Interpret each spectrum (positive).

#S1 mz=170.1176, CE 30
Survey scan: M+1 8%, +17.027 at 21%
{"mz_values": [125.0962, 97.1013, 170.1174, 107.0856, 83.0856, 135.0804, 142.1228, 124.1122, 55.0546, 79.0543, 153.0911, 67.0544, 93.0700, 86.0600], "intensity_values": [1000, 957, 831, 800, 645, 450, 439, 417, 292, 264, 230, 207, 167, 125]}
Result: Ion formula C9H16NO2+; adduct and structure open. Retention time: 1.6 min.
Assigned peaks: 55.0546 C4H7+ (loss of C5H9NO2); 67.0544 C5H7+ (loss of C4H9NO2); 79.0543 C6H7+ (loss of C3H9NO2); 83.0856 C6H11+ (loss of C3H5NO2); 86.0600 C4H8NO+ (loss of C5H8O); 93.0700 C7H9+ (loss of C2H7NO2); 97.1013 C7H13+ (loss of C2H3NO2); 107.0856 C8H11+ (loss of CH5NO2); 124.1122 C8H14N+ (loss of CH2O2); 125.0962 C8H13O+ (loss of CH3NO); 135.0804 C9H11O+ (loss of H2O + NH3); 142.1228 C8H16NO+ (loss of CO); 153.0911 C9H13O2+ (loss of NH3); 170.1174 C9H16NO2+ (precursor)

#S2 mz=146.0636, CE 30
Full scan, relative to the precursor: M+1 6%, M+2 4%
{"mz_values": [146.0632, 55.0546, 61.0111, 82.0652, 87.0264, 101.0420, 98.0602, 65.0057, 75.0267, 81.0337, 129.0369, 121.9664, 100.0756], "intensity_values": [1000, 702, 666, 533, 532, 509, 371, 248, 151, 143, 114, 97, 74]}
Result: Ion formula C6H12NOS+; adduct and structure open. Retention time: 1.4 min.
Assigned peaks: 55.0546 C4H7+ (loss of C2H5NOS); 61.0111 C2H5S+ (loss of C4H7NO); 65.0057 CH5OS+ (loss of C5H7N); 75.0267 C3H7S+ (loss of C3H5NO); 81.0337 C5H5O+ (loss of CH7NS); 82.0652 C5H8N+ (loss of CH4OS); 87.0264 C4H7S+ (loss of C2H5NO); 98.0602 C5H8NO+ (loss of CH4S); 100.0756 C5H10NO+ (loss of CH2S); 101.0420 C5H9S+ (loss of CH3NO); 129.0369 C6H9OS+ (loss of NH3); 146.0632 C6H12NOS+ (precursor)

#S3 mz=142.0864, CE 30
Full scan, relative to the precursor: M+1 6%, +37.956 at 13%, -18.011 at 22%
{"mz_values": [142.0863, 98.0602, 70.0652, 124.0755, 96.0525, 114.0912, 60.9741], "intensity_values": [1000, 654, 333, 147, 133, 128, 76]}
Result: Ion formula C7H12NO2+; adduct and structure open. Retention time: 1.5 min.
Assigned peaks: 70.0652 C4H8N+ (loss of C3H4O2); 98.0602 C5H8NO+ (loss of C2H4O); 114.0912 C6H12NO+ (loss of CO); 124.0755 C7H10NO+ (loss of H2O); 142.0863 C7H12NO2+ (precursor)

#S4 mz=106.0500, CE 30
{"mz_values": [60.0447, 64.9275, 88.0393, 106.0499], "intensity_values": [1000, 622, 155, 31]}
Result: Likely formula C3H7NO3 ([M+H]+, ion C3H8NO3+). Retention time: 1.5 min.
Assigned peaks: 60.0447 C2H6NO+ (loss of CH2O2); 88.0393 C3H6NO2+ (loss of H2O); 106.0499 C3H8NO3+ (precursor)
Possible structures for C3H7NO3 [M+H]+ (probability): SERINE, NC(CO)C(=O)O, p=0.41; something else, p=0.59

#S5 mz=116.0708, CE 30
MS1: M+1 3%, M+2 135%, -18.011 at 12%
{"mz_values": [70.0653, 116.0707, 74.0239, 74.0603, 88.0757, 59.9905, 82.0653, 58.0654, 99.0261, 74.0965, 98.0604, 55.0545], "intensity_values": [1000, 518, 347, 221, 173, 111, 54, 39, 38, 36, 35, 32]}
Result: Likely formula C5H9NO2 ([M+H]+, ion C5H10NO2+). Retention time: 1.5 min.
Assigned peaks: 70.0653 C4H8N+ (loss of CH2O2); 74.0239 C2H4NO2+ (loss of C3H6); 74.0603 C3H8NO+ (loss of C2H2O); 88.0757 C4H10NO+ (loss of CO); 116.0707 C5H10NO2+ (precursor)

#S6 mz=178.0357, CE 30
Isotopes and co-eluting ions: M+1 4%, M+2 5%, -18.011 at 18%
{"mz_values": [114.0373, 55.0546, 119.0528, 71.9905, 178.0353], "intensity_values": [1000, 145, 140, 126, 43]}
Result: Neutral formula C6H11NOS2 ([M+H]+); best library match sulforaphane, SMILES CS(=O)CCCCN=C=S. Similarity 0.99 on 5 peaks. Retention time: 1.4 min.
Assigned peaks: 55.0546 C4H7+ (loss of C2H5NOS2); 71.9905 C2H2NS+ (loss of C4H10OS); 114.0373 C5H8NS+ (loss of CH4OS); 119.0528 C5H11OS+ (loss of CHNS); 178.0353 C6H12NOS2+ (precursor)

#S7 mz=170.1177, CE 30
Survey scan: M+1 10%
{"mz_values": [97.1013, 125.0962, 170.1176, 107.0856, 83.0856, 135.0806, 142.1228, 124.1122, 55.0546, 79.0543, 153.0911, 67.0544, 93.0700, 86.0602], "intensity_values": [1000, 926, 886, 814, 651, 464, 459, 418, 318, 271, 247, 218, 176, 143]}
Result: Ion formula C9H16NO2+; adduct and structure open. Retention time: 1.3 min.
Assigned peaks: 55.0546 C4H7+ (loss of C5H9NO2); 67.0544 C5H7+ (loss of C4H9NO2); 79.0543 C6H7+ (loss of C3H9NO2); 83.0856 C6H11+ (loss of C3H5NO2); 86.0602 C4H8NO+ (loss of C5H8O); 93.0700 C7H9+ (loss of C2H7NO2); 97.1013 C7H13+ (loss of C2H3NO2); 107.0856 C8H11+ (loss of CH5NO2); 124.1122 C8H14N+ (loss of CH2O2); 125.0962 C8H13O+ (loss of CH3NO); 135.0806 C9H11O+ (loss of H2O + NH3); 142.1228 C8H16NO+ (loss of CO); 153.0911 C9H13O2+ (loss of NH3); 170.1176 C9H16NO2+ (precursor)

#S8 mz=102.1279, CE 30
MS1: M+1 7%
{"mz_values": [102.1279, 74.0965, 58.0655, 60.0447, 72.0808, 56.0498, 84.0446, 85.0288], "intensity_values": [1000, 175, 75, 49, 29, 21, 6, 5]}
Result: Ion formula C6H16N+; adduct and structure open. Retention time: 1.5 min.
Assigned peaks: 58.0655 C3H8N+ (loss of C3H8); 72.0808 C4H10N+ (loss of C2H6); 74.0965 C4H12N+ (loss of C2H4); 102.1279 C6H16N+ (precursor)

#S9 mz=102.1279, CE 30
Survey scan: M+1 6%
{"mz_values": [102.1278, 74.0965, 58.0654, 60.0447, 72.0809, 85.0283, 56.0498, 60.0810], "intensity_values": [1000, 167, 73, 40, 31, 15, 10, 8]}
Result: Ion formula C6H16N+; adduct and structure open. Retention time: 1.4 min.
Assigned peaks: 58.0654 C3H8N+ (loss of C3H8); 60.0810 C3H10N+ (loss of C3H6); 72.0809 C4H10N+ (loss of C2H6); 74.0965 C4H12N+ (loss of C2H4); 102.1278 C6H16N+ (precursor)

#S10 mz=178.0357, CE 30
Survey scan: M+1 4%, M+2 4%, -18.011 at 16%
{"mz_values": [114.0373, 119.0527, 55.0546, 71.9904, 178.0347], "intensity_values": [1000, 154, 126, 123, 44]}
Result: sulforaphane, C[S+]([O-])CCCCN=C=S or a close isomer (C6H11NOS2, [M+H]+). Retention time: 1.6 min.
Assigned peaks: 55.0546 C4H7+ (loss of C2H5NOS2); 71.9904 C2H2NS+ (loss of C4H10OS); 114.0373 C5H8NS+ (loss of CH4OS); 119.0527 C5H11OS+ (loss of CHNS); 178.0347 C6H12NOS2+ (precursor)
Possible structures for C6H11NOS2 [M+H]+ (probability): sulforaphane, C[S+]([O-])CCCCN=C=S, p=0.46; something else, p=0.54

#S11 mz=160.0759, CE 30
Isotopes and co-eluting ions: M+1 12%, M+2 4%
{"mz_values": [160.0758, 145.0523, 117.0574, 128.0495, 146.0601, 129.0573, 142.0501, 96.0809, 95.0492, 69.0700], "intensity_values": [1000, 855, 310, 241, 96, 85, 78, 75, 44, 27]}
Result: Ion formula C10H10NO+; adduct and structure open. Possibly formed in the source. Retention time: 1.3 min.
Assigned peaks: 95.0492 C6H7O+ (loss of C4H3N); 117.0574 C8H7N+•; 128.0495 C9H6N+ (loss of CH4O); 145.0523 C9H7NO+•; 146.0601 C9H8NO+ (loss of CH2); 160.0758 C10H10NO+ (precursor)

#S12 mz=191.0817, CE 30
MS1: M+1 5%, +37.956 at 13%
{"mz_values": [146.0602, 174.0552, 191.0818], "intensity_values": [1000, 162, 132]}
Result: Ion formula C10H11N2O2+; adduct and structure open. Retention time: 1.6 min.
Assigned peaks: 146.0602 C9H8NO+ (loss of CH3NO); 174.0552 C10H8NO2+ (loss of NH3); 191.0818 C10H11N2O2+ (precursor)

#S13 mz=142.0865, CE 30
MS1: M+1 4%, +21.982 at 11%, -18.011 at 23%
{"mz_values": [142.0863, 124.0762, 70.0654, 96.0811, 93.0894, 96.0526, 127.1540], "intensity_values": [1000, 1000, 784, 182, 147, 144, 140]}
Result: Likely formula C7H11NO2 ([M+H]+, ion C7H12NO2+). Retention time: 1.6 min.
Assigned peaks: 70.0654 C4H8N+ (loss of C3H4O2); 96.0811 C6H10N+ (loss of CH2O2); 124.0762 C7H10NO+ (loss of H2O); 142.0863 C7H12NO2+ (precursor)
Possible structures for C7H11NO2 [M+H]+ (probability): 2-hydroxy-1,2,5,6,7,8-hexahydropyrrolizin-3-one, O=C1C(O)CC2CCCN12, p=0.07; 2-(1-hydroxyethenyl)pyrrolidine-1-carbaldehyde, C=C(O)C1CCCN1C=O, p=0.04; 1-pyrrolidin-2-ylpropane-1,2-dione, CC(=O)C(=O)C1CCCN1, p=0.04; something else, p=0.85

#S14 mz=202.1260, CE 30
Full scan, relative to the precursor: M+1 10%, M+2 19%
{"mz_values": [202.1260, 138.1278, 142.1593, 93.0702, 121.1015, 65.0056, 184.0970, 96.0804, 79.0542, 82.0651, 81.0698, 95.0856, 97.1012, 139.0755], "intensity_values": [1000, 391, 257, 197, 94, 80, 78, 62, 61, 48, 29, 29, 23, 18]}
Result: Tentative: 9-methanesulfinylnonanenitrile (C10H19NOS, [M+H]+), CS(=O)CCCCCCCCC#N, or a close isomer. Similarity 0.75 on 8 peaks. Retention time: 1.6 min.
Assigned peaks: 79.0542 C6H7+ (loss of C4H13NOS); 81.0698 C6H9+ (loss of C4H11NOS); 82.0651 C5H8N+ (loss of C5H12OS); 93.0702 C7H9+ (loss of C3H11NOS); 95.0856 C7H11+ (loss of C3H9NOS); 96.0804 C6H10N+ (loss of C4H10OS); 121.1015 C9H13+ (loss of CH7NOS); 138.1278 C9H16N+ (loss of CH4OS); 202.1260 C10H20NOS+ (precursor)

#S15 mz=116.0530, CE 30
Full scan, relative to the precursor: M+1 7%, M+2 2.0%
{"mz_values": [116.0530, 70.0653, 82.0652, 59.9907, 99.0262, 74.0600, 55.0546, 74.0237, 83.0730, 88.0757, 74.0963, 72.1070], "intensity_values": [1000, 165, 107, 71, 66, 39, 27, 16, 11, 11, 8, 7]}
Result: Ion formula C5H10NS+; adduct and structure open. Retention time: 1.5 min.
Assigned peaks: 55.0546 C4H7+ (loss of CH3NS); 59.9907 CH2NS+ (loss of C4H8); 70.0653 C4H8N+ (loss of CH2S); 82.0652 C5H8N+ (loss of H2S); 99.0262 C5H7S+ (loss of NH3); 116.0530 C5H10NS+ (precursor)

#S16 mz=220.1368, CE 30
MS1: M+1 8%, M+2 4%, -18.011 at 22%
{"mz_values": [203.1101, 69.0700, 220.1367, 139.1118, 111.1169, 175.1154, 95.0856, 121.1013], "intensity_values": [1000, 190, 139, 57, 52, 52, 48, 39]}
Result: Ion formula C10H22NO2S+; adduct and structure open. Retention time: 1.5 min.
Assigned peaks: 69.0700 C5H9+ (loss of C5H13NO2S); 95.0856 C7H11+ (loss of C3H11NO2S); 111.1169 C8H15+ (loss of C2H7NO2S); 139.1118 C9H15O+ (loss of CH7NOS); 175.1154 C9H19OS+ (loss of CH3NO); 203.1101 C10H19O2S+ (loss of NH3); 220.1367 C10H22NO2S+ (precursor)

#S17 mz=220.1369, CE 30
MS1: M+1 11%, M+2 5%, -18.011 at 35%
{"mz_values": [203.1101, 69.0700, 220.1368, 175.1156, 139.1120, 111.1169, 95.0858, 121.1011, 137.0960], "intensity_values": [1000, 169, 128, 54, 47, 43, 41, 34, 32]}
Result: Ion formula C10H22NO2S+; adduct and structure open. Retention time: 1.6 min.
Assigned peaks: 69.0700 C5H9+ (loss of C5H13NO2S); 95.0858 C7H11+ (loss of C3H11NO2S); 111.1169 C8H15+ (loss of C2H7NO2S); 139.1120 C9H15O+ (loss of CH7NOS); 175.1156 C9H19OS+ (loss of CH3NO); 203.1101 C10H19O2S+ (loss of NH3); 220.1368 C10H22NO2S+ (precursor)

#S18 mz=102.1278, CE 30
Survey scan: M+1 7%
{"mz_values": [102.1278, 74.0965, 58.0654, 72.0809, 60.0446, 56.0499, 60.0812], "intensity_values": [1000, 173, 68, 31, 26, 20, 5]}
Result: Likely formula C6H15N ([M+H]+, ion C6H16N+). Likely class: Organonitrogen compounds. Retention time: 1.6 min.
Assigned peaks: 58.0654 C3H8N+ (loss of C3H8); 72.0809 C4H10N+ (loss of C2H6); 74.0965 C4H12N+ (loss of C2H4); 102.1278 C6H16N+ (precursor)
Possible structures for C6H15N [M+H]+ (probability): Triethylamine, CCN(CC)CC, p=0.45; something else, p=0.55

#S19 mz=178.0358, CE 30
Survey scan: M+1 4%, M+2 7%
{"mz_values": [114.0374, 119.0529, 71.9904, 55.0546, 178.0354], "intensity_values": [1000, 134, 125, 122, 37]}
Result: sulforaphane, C6H11NOS2, [M+H]+, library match (level 2). SMILES CS(=O)CCCCN=C=S Regioisomers cannot be ruled out by MS2. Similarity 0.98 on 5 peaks. Retention time: 1.5 min.
Assigned peaks: 55.0546 C4H7+ (loss of C2H5NOS2); 71.9904 C2H2NS+ (loss of C4H10OS); 114.0374 C5H8NS+ (loss of CH4OS); 119.0529 C5H11OS+ (loss of CHNS); 178.0354 C6H12NOS2+ (precursor)

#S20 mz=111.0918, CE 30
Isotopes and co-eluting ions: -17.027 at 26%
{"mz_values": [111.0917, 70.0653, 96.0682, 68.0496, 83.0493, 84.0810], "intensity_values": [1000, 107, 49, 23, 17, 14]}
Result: Ion formula C6H11N2+; adduct and structure open. Retention time: 1.5 min.
Assigned peaks: 68.0496 C4H6N+ (loss of C2H5N); 70.0653 C4H8N+ (loss of C2H3N); 84.0810 C5H10N+ (loss of HCN); 111.0917 C6H11N2+ (precursor)

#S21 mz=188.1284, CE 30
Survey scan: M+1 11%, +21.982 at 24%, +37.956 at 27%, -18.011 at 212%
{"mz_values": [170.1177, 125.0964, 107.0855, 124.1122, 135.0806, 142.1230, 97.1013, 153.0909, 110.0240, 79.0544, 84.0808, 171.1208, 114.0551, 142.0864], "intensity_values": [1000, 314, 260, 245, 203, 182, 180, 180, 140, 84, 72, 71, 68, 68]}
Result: Likely formula C9H17NO3 ([M+H]+, ion C9H18NO3+). Retention time: 1.6 min.
Assigned peaks: 79.0544 C6H7+ (loss of C3H11NO3); 84.0808 C5H10N+ (loss of C4H8O3); 97.1013 C7H13+ (loss of C2H5NO3); 107.0855 C8H11+ (loss of CH7NO3); 114.0551 C5H8NO2+ (loss of C4H10O); 124.1122 C8H14N+ (loss of CH2O2 + H2O); 125.0964 C8H13O+ (loss of CH5NO2); 135.0806 C9H11O+ (loss of 2 H2O + NH3); 142.0864 C7H12NO2+ (loss of C2H6O); 142.1230 C8H16NO+ (loss of CH2O2); 153.0909 C9H13O2+ (loss of H2O + NH3); 170.1177 C9H16NO2+ (loss of H2O)
Possible structures for C9H17NO3 [M+H]+ (probability): 9-amino-9-oxononanoic acid, NC(=O)CCCCCCCC(=O)O, p=0.35; 8-amino-7-oxononanoic acid, CC(N)C(=O)CCCCCC(=O)O, p=0.07; 8-amino-2-methyl-8-oxooctanoic acid, CC(CCCCCC(N)=O)C(=O)O, p=0.05; something else, p=0.53

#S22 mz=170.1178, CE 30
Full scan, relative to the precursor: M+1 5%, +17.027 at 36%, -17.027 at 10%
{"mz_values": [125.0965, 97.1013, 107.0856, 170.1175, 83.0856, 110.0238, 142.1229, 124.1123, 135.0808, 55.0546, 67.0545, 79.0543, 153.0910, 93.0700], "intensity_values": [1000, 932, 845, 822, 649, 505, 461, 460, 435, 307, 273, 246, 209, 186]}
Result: Ion formula C9H16NO2+; adduct and structure open. Retention time: 1.6 min.
Assigned peaks: 55.0546 C4H7+ (loss of C5H9NO2); 67.0545 C5H7+ (loss of C4H9NO2); 79.0543 C6H7+ (loss of C3H9NO2); 83.0856 C6H11+ (loss of C3H5NO2); 93.0700 C7H9+ (loss of C2H7NO2); 97.1013 C7H13+ (loss of C2H3NO2); 107.0856 C8H11+ (loss of CH5NO2); 124.1123 C8H14N+ (loss of CH2O2); 125.0965 C8H13O+ (loss of CH3NO); 135.0808 C9H11O+ (loss of H2O + NH3); 142.1229 C8H16NO+ (loss of CO); 153.0910 C9H13O2+ (loss of NH3); 170.1175 C9H16NO2+ (precursor)

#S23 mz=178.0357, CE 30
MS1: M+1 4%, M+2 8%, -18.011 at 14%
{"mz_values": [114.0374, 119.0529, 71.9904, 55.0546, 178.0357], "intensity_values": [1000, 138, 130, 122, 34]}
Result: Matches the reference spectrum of sulforaphane. Formula C6H11NOS2, ion [M+H]+, structure CS(=O)CCCCN=C=S. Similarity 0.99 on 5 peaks. Retention time: 1.6 min.
Assigned peaks: 55.0546 C4H7+ (loss of C2H5NOS2); 71.9904 C2H2NS+ (loss of C4H10OS); 114.0374 C5H8NS+ (loss of CH4OS); 119.0529 C5H11OS+ (loss of CHNS); 178.0357 C6H12NOS2+ (precursor)

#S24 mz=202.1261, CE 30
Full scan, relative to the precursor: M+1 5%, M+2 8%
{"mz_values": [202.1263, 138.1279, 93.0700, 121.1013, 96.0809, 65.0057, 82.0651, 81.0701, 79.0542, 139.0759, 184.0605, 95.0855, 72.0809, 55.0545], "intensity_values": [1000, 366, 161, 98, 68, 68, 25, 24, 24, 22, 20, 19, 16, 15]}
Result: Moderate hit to 9-methanesulfinylnonanenitrile, CS(=O)CCCCCCCCC#N; C10H19NOS as [M+H]+. The formula is firmer than the structure. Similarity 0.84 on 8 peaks. Retention time: 1.5 min.
Assigned peaks: 79.0542 C6H7+ (loss of C4H13NOS); 81.0701 C6H9+ (loss of C4H11NOS); 82.0651 C5H8N+ (loss of C5H12OS); 93.0700 C7H9+ (loss of C3H11NOS); 95.0855 C7H11+ (loss of C3H9NOS); 96.0809 C6H10N+ (loss of C4H10OS); 121.1013 C9H13+ (loss of CH7NOS); 138.1279 C9H16N+ (loss of CH4OS); 202.1263 C10H20NOS+ (precursor)

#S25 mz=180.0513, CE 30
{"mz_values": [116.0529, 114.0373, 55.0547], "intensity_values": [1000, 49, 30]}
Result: Likely formula C6H13NOS2 ([M+H]+, ion C6H14NOS2+). Retention time: 1.5 min.
Assigned peaks: 114.0373 C5H8NS+ (loss of CH6OS); 116.0529 C5H10NS+ (loss of CH4OS)
Possible structures for C6H13NOS2 [M+H]+ (probability): N-(4-methylsulfinylbutyl)methanethioamide, CS(=O)CCCCNC=S, p=0.11; diethylcarbamothioyl-methyl-oxidosulfanium, CCN(CC)C(=S)[S+](C)[O-], p=0.04; something else, p=0.85

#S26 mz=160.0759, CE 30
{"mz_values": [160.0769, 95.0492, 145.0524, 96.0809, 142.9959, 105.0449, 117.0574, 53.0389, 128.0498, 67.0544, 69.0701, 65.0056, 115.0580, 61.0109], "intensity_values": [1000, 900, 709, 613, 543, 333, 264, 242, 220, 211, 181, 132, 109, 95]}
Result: Ion formula C10H10NO+; adduct and structure open. Retention time: 1.6 min.
Assigned peaks: 53.0389 C4H5+ (loss of C6H5NO); 67.0544 C5H7+ (loss of C5H3NO); 95.0492 C6H7O+ (loss of C4H3N); 117.0574 C8H7N+•; 128.0498 C9H6N+ (loss of CH4O); 145.0524 C9H7NO+•; 160.0769 C10H10NO+ (precursor)

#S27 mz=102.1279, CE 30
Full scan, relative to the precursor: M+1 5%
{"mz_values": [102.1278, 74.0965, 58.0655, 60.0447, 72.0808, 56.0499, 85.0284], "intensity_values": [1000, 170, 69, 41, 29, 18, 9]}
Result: Ion formula C6H16N+; adduct and structure open. Retention time: 1.5 min.
Assigned peaks: 58.0655 C3H8N+ (loss of C3H8); 72.0808 C4H10N+ (loss of C2H6); 74.0965 C4H12N+ (loss of C2H4); 102.1278 C6H16N+ (precursor)

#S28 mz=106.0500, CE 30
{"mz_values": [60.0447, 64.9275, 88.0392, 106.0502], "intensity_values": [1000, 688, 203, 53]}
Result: Likely formula C3H7NO3 ([M+H]+, ion C3H8NO3+). Retention time: 1.5 min.
Assigned peaks: 60.0447 C2H6NO+ (loss of CH2O2); 88.0392 C3H6NO2+ (loss of H2O); 106.0502 C3H8NO3+ (precursor)
Possible structures for C3H7NO3 [M+H]+ (probability): SERINE, NC(CO)C(=O)O, p=0.41; something else, p=0.59

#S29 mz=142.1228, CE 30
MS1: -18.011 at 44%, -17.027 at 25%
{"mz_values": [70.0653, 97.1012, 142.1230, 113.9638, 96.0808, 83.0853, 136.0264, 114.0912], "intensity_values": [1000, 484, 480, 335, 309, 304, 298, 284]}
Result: Ion formula C8H16NO+; adduct and structure open. Retention time: 1.6 min.
Assigned peaks: 70.0653 C4H8N+ (loss of C4H8O); 83.0853 C6H11+ (loss of C2H5NO); 96.0808 C6H10N+ (loss of C2H6O); 97.1012 C7H13+ (loss of CH3NO); 114.0912 C6H12NO+ (loss of C2H4); 142.1230 C8H16NO+ (precursor)
Possible structures for C8H17NO2 [M+H-H2O]+ (probability): Pregabalin, CC(C)CC(CN)CC(=O)O, p=0.18; something else, p=0.82

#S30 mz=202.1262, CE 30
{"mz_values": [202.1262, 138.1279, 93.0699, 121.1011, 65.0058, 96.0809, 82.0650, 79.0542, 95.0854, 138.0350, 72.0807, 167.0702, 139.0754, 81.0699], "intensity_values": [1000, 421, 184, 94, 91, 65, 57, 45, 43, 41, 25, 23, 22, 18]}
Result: 9-methanesulfinylnonanenitrile, C[S+]([O-])CCCCCCCCC#N or a close isomer (C10H19NOS, [M+H]+). Likely class: Sulfoxides. Retention time: 1.5 min.
Assigned peaks: 65.0058 CH5OS+ (loss of C9H15N); 72.0807 C4H10N+ (loss of C6H10OS); 79.0542 C6H7+ (loss of C4H13NOS); 81.0699 C6H9+ (loss of C4H11NOS); 82.0650 C5H8N+ (loss of C5H12OS); 93.0699 C7H9+ (loss of C3H11NOS); 95.0854 C7H11+ (loss of C3H9NOS); 96.0809 C6H10N+ (loss of C4H10OS); 121.1011 C9H13+ (loss of CH7NOS); 138.1279 C9H16N+ (loss of CH4OS); 202.1262 C10H20NOS+ (precursor)
Possible structures for C10H19NOS [M+H]+ (probability): 9-methanesulfinylnonanenitrile, C[S+]([O-])CCCCCCCCC#N, p=0.46; something else, p=0.54

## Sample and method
Organism or sample type: Arabidopsis thaliana
Acquired on: Thermo Q Exactive HF hybrid Orbitrap
Material: plant tissue
Method: HILIC amide, positive mode
Dataset: Arabidopsis Nit1 knockout metabolomics
